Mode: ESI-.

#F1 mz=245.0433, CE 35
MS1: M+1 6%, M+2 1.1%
strong (>30%): 245.0428 [C6H14O8P- precursor] 152.9954 [C3H6O5P- (loss of C3H8O3)] 78.9587 [O3P-]
medium (5-30%): 171.0060 [C3H8O6P- (loss of C3H6O2)] 96.9692 [H2O4P-]
weak (<5%): 166.9827 94.9245 59.0135 [C2H3O2-]
Best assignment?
Ion formula C6H14O8P-; adduct and structure open. Estimated probability 1.00. Retention time: 5.6 min.

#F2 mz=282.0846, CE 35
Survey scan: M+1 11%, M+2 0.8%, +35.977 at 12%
strong (>30%): 150.0417 [C5H4N5O- from *n1cnc2c(=O)nc(N)[nH]c21] 133.0152
medium (5-30%): 282.0840 [C10H12N5O5- precursor] 126.0305 [C4H4N3O2-] 108.0200 [C4H2N3O-]
weak (<5%): 151.0450 107.0360 [C4H3N4-] 82.0407 [C3H4N3-]
What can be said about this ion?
Putatively Guanosine (C10H13N5O5, [M-H]-): Nc1nc(=O)c2ncn(C3OC(CO)C(O)C3O)c2[nH]1. Class: Nucleosides, nucleotides, and analogues > Purine nucleosides. Retention time: 4.9 min.

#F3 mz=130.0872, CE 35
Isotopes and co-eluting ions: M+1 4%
strong (>30%): 130.0872 [C6H12NO2- precursor] 58.0294 [C2H4NO- (loss of C4H8O)]
medium (5-30%): 116.8759 88.0396 [C3H6NO2- (loss of C3H6)]
Annotation?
Ion formula C6H12NO2-; adduct and structure open. Estimated probability 0.96. Retention time: 5.6 min.

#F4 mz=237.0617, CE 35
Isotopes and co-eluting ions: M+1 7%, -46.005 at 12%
strong (>30%): 87.0084 [C3H3O3-]
medium (5-30%): 129.0189 [C5H5O4-] 59.0133 [C2H3O2-] 57.0341 [C3H5O-]
weak (<5%): 160.8948 110.8988 85.0290 77.9727 57.9350 51.9474
Best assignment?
Ion formula C8H13O8-; adduct and structure open. Estimated probability 1.00. Retention time: 5.4 min.

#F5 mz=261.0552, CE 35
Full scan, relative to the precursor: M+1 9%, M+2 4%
strong (>30%): 183.0769 [C8H11N2O3- (loss of CH2O2S)] 139.0872 [C7H11N2O-] 110.8984 108.9014 74.0244 [C2H4NO2-] 59.0134 [C2H3O2-]
medium (5-30%): 178.1274 112.8958 76.8803 51.9262
What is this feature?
Ion C9H13N2O5S-, likely [M-H]- of C9H14N2O5S; structure open. Estimated probability 0.98. Retention time: 5.2 min.
Ranked candidates for C9H14N2O5S [M-H]-: O=C(O)CNC(=O)C1CCSCC(C(=O)O)N1 (in silico) 0.13; O=C(O)C(CS)NC(=O)C1CCCN1C(=O)O (in silico) 0.04; something else 0.83

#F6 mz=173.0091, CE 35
strong (>30%): 85.0291 [C4H5O2- (loss of C2O4)]
medium (5-30%): 154.8314 146.9555 111.0083 [C5H3O3- (loss of CH2O3)] 79.8785 71.0133 [C3H3O2-]
Which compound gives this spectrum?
Ion formula C6H5O6-; adduct and structure open. Estimated probability 1.00. Retention time: 5.3 min.

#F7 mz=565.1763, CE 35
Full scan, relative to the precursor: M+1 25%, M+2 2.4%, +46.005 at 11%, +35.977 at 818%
strong (>30%): 282.0841 150.0417 [C5H4N5O-]
medium (5-30%): 283.0867 133.0150
weak (<5%): 519.2062 256.9896 231.7716 172.0458 166.9201 151.0451 96.1209 80.9920
What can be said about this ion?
Ion formula C20H25N10O10-; adduct and structure open. Estimated probability 0.99. Retention time: 5.0 min.

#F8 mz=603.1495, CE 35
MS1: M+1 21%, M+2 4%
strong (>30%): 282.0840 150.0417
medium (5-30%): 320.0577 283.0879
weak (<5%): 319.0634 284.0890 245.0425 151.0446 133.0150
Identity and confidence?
No annotation. Retention time: 4.6 min.

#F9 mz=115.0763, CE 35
strong (>30%): 71.0135 [C3H3O2- (loss of C3H8)]
medium (5-30%): 115.0759 [C6H11O2- precursor] 102.0734 71.0497 [C4H7O- (loss of C2H4O)]
Which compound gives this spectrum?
Ion formula C6H11O2-; adduct and structure open. Estimated probability 0.99. Retention time: 5.4 min.

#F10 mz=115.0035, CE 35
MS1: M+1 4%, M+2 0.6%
strong (>30%): 71.0135 [C3H3O2- (loss of CO2)]
medium (5-30%): 115.0032 [C4H3O4- precursor] 112.1305 105.0906 84.0514 71.0496
What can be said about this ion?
Ion C4H3O4-, likely [M-H]- of C4H4O4; structure open. Estimated probability 0.95. Retention time: 5.3 min.
Ranked candidates for C4H4O4 [M-H]-: Fumaric acid, O=C(O)C=CC(=O)O 0.13; 3-hydroxy-4-oxobut-2-enoic acid, O=CC(O)=CC(=O)O 0.04; something else 0.83

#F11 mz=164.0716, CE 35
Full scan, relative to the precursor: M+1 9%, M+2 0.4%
strong (>30%): 164.0713 [C9H10NO2- precursor] 147.0447 [C9H7O2- (loss of NH3)] 72.0088 [C2H2NO2- (loss of C7H8)]
medium (5-30%): 91.0549 [C7H7- from *Cc1ccccc1]
weak (<5%): 128.0349 118.0606 103.0549 68.9528
Which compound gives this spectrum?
Phenylalanine, NC(Cc1ccccc1)C(=O)O; C9H11NO2, [M-H]-. No standard was run. Estimated probability 0.97. Retention time: 4.6 min.
Ranked candidates for C9H11NO2 [M-H]-: Phenylalanine, NC(Cc1ccccc1)C(=O)O 0.97; something else 0.03

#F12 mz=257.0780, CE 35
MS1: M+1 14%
strong (>30%): 239.0670 [C10H11N2O5- (loss of H2O)] 128.0349 [C5H6NO3-] 59.0135 [C2H3O2-]
medium (5-30%): 257.0772 [C10H13N2O6- precursor] 246.1677 240.9351 237.9505 216.0999 209.8432 208.2499 169.0977 [C8H13N2O2- (loss of C2O4)] 135.9589 135.8322 127.9770 127.1646 127.0506 [C5H7N2O2-] 113.8934 113.0713 [C5H9N2O-] 109.0402 [C5H5N2O-] 108.9014 106.9616 102.0556 [C4H8NO2-] 96.9692 84.0451 [C4H6NO-] 82.0293 [C4H4NO-] 63.9286 63.0615 51.0527
Best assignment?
Ion formula C10H13N2O6-; adduct and structure open. Estimated probability 1.00. Retention time: 5.8 min.

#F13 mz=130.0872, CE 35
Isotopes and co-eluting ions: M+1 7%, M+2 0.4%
strong (>30%): 130.0869 [C6H12NO2- precursor]
weak (<5%): 97.0271 84.0813 [C5H10N- (loss of CH2O2)] 82.0658 [C5H8N- (loss of CH4O2)] 78.1053
What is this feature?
Ion formula C6H12NO2-; adduct and structure open. Estimated probability 1.00. Retention time: 4.8 min.

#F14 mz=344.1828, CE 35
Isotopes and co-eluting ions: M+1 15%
strong (>30%): 344.1822 [C15H26N3O6- precursor] 215.1396 [C10H19N2O3-] 209.0930 [C10H13N2O3-] 171.1498 [C9H19N2O-] 116.0713 [C5H10NO2-] 61.9880
medium (5-30%): 326.1719 [C15H24N3O5- (loss of H2O)] 283.2649 282.1811 [C14H24N3O3- (loss of CH2O3)] 231.1990 227.1035 [C10H15N2O4-] 222.2004 183.1136 [C9H15N2O2-] 165.1031 [C9H13N2O-] 158.9488 128.0348 [C5H6NO3-] 112.0398 [C5H6NO2-] 103.9961 82.0021 74.0241 [C2H4NO2-]
What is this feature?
Ion formula C15H26N3O6-; adduct and structure open. Estimated probability 1.00. Retention time: 4.9 min.

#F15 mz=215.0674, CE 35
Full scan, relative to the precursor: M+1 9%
strong (>30%): 185.0564 [C7H9N2O4- (loss of CH2O)] 153.0664 [C7H9N2O2- (loss of CH2O3)] 141.0664 [C6H9N2O2- (loss of C2H2O3)] 89.0711 82.0294 [C4H4NO-] 53.0510
Annotation?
Ion formula C8H11N2O5-; adduct and structure open. Likely class: Carboxylic acids and derivatives. Estimated probability 1.00. Retention time: 5.2 min.

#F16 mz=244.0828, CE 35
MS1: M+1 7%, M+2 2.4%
strong (>30%): 128.0348 [C5H6NO3-] 115.0395 [C5H7O3-] 102.0557 [C4H8NO2-] 59.0135 [C2H3O2-]
medium (5-30%): 239.2609 232.8902 227.7606 200.1189 200.0937 152.9950 146.0452 [C5H8NO4- (loss of C5H6O2)] 113.9852 96.0961 94.9246 78.9586 71.0498 [C4H7O-]
Annotation?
Ion formula C10H14NO6-; adduct and structure open. Likely class: Carboxylic acids and derivatives. Estimated probability 1.00. Retention time: 4.9 min.

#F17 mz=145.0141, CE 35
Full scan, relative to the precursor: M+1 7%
strong (>30%): 59.0136 [C2H3O2- (loss of C3H2O3)]
medium (5-30%): 101.0237 [C4H5O3- (loss of CO2)] 97.0487 69.0339 57.0342 [C3H5O- (loss of C2O4)]
What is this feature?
Ion C5H5O5-, likely [M-H]- of C5H6O5; structure open. Estimated probability 0.90. Retention time: 5.8 min.
Ranked candidates for C5H6O5 [M-H]-: Acetonedicarboxylic acid, O=C(O)CC(=O)CC(=O)O 0.20; trioxocane-4,8-dione, O=C1CCCC(=O)OOO1 0.04; something else 0.76

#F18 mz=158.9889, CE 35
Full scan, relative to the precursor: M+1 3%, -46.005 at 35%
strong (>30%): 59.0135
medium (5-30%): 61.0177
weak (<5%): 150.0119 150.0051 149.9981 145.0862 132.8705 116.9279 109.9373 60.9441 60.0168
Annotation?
Unassigned. Retention time: 5.2 min.

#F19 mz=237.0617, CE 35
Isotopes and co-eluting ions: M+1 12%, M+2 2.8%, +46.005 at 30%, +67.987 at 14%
strong (>30%): 87.0084 [C3H3O3-]
medium (5-30%): 129.0189 [C5H5O4-]
weak (<5%): 225.9214 180.0631 151.0149 147.0438 85.0288 83.0953 59.0133 57.0341
Identity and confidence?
Ion formula C8H13O8-; adduct and structure open. Estimated probability 1.00. Retention time: 4.7 min.

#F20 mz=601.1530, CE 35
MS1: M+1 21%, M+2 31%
strong (>30%): 282.0841 150.0417 [C5H4N5O-]
medium (5-30%): 318.0607
weak (<5%): 283.0877 133.0151
What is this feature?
Ion formula C20H26ClN10O10-; adduct and structure open. Another ion of the same compound would help confirm this. Estimated probability 0.97. Retention time: 4.9 min.

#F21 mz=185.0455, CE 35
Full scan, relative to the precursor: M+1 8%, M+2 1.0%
strong (>30%): 97.0655 [C6H9O- (loss of C2O4)]
weak (<5%): 141.0550 110.8983 95.0496 92.9190 79.0550 73.8809 69.0341 63.0151 60.0723
What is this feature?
Ion C8H9O5-, likely [M-H]- of C8H10O5; structure open. Estimated probability 0.97. Retention time: 5.0 min.
Ranked candidates for C8H10O5 [M-H]-: 3-(2-hydroxy-4-methyl-5-oxo-2H-furan-3-yl)propanoic acid, CC1=C(CCC(=O)O)C(O)OC1=O 0.10; something else 0.90

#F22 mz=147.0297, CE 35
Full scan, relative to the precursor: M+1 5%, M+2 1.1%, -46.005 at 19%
strong (>30%): 129.0190 [C5H5O4- (loss of H2O)] 103.0397 [C4H7O3- (loss of CO2)] 101.0240 [C4H5O3- (loss of CH2O2)] 85.0292 [C4H5O2- (loss of CH2O3)] 57.0343 [C3H5O- (loss of C2H2O4)]
medium (5-30%): 147.0293 [C5H7O5- precursor]
Identity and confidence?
2-Hydroxyglutaric acid, C5H8O5, [M-H]-, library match (level 2). SMILES O=C(O)CCC(O)C(=O)O Alternative with the same formula: 3-Hydroxyglutaric acid (O=C(O)CC(O)CC(=O)O). Belongs to Organic acids and derivatives / Hydroxy acids and derivatives. Retention time: 5.6 min.

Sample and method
Sample origin: Vibrio cholerae
Acquired on: Thermo Fusion Orbitrap
Run details: method: hilic neg; strain: N16961 background; material: bacterial cells; factor: mutanat; sample source: Bacterial origin
Dataset: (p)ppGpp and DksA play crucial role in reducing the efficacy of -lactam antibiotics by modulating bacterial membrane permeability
